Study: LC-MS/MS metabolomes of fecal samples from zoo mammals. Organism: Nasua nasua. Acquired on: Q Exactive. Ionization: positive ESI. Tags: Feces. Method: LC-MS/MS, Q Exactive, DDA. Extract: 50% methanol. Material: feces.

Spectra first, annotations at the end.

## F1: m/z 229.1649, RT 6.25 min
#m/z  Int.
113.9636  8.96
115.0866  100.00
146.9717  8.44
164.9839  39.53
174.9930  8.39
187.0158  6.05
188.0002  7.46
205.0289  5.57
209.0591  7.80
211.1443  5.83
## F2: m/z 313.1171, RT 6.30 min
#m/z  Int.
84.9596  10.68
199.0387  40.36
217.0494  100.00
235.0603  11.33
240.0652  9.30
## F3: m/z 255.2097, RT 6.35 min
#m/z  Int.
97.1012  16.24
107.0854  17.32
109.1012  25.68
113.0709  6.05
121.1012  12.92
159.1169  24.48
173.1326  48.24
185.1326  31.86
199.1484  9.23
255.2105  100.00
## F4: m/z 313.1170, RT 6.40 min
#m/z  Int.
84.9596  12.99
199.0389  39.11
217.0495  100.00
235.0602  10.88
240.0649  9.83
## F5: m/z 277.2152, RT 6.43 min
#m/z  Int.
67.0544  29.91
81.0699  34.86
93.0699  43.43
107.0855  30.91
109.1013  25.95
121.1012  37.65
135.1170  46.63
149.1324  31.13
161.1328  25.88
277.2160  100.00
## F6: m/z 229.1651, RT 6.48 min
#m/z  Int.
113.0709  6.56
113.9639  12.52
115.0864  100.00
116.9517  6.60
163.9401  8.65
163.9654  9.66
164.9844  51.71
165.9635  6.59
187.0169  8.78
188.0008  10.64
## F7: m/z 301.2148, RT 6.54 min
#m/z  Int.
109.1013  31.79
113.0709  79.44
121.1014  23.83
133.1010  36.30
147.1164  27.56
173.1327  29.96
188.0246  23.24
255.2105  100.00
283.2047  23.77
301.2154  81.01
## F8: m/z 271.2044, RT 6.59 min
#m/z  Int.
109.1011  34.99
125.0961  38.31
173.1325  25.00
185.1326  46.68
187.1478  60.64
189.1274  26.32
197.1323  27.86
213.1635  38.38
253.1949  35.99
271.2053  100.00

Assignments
F1 (229.1649): Ion formula C10H21N4O2+; adduct and structure open.
Assigned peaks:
115.0866 = C5H11N2O+
F2 (313.1171): Level 4: C17H16N2O4 | [M+H]+.
Assigned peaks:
240.0652 = C14H10NO3+ (loss of C3H7NO)
217.0494 = C12H9O4+ (loss of C5H8N2)
199.0387 = C12H7O3+
F3 (255.2097): Ion formula C19H27+; adduct and structure open.
Assigned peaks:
255.2105 = C19H27+ precursor
199.1484 = C15H19+ (loss of C4H8)
185.1326 = C14H17+ (loss of C5H10)
173.1326 = C13H17+ (loss of C6H10)
159.1169 = C12H15+ (loss of C7H12)
121.1012 = C9H13+
109.1012 = C8H13+
107.0854 = C8H11+
97.1012 = C7H13+
F4 (313.1170): Level 4: C17H16N2O4 | [M+H]+.
Assigned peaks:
240.0649 = C14H10NO3+ (loss of C3H7NO)
217.0495 = C12H9O4+ (loss of C5H8N2)
199.0389 = C12H7O3+
F5 (277.2152): Ion formula C18H29O2+; adduct and structure open.
Assigned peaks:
277.2160 = C18H29O2+ precursor
161.1328 = C12H17+
149.1324 = C11H17+
135.1170 = C10H15+
121.1012 = C9H13+
109.1013 = C8H13+
107.0855 = C8H11+
93.0699 = C7H9+
81.0699 = C6H9+
67.0544 = C5H7+
F6 (229.1651): Ion formula C10H21N4O2+; adduct and structure open.
Assigned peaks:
115.0864 = C5H11N2O+
113.0709 = C5H9N2O+
F7 (301.2148): Ion formula C20H29O2+; adduct and structure open.
Assigned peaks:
301.2154 = C20H29O2+ precursor
283.2047 = C20H27O+ (loss of H2O)
255.2105 = C19H27+ (loss of CH2O2)
173.1327 = C13H17+
147.1164 = C11H15+
133.1010 = C10H13+
121.1014 = C9H13+
109.1013 = C8H13+
F8 (271.2044): Ion formula C19H27O+; adduct and structure open.
Assigned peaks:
271.2053 = C19H27O+ precursor
253.1949 = C19H25+ (loss of H2O)
213.1635 = C16H21+ (loss of C3H6O)
197.1323 = C15H17+ (loss of C4H10O)
189.1274 = C13H17O+ (loss of C6H10)
187.1478 = C14H19+ (loss of C5H8O)
185.1326 = C14H17+ (loss of C5H10O)
173.1325 = C13H17+ (loss of C6H10O)
125.0961 = C8H13O+
109.1011 = C8H13+
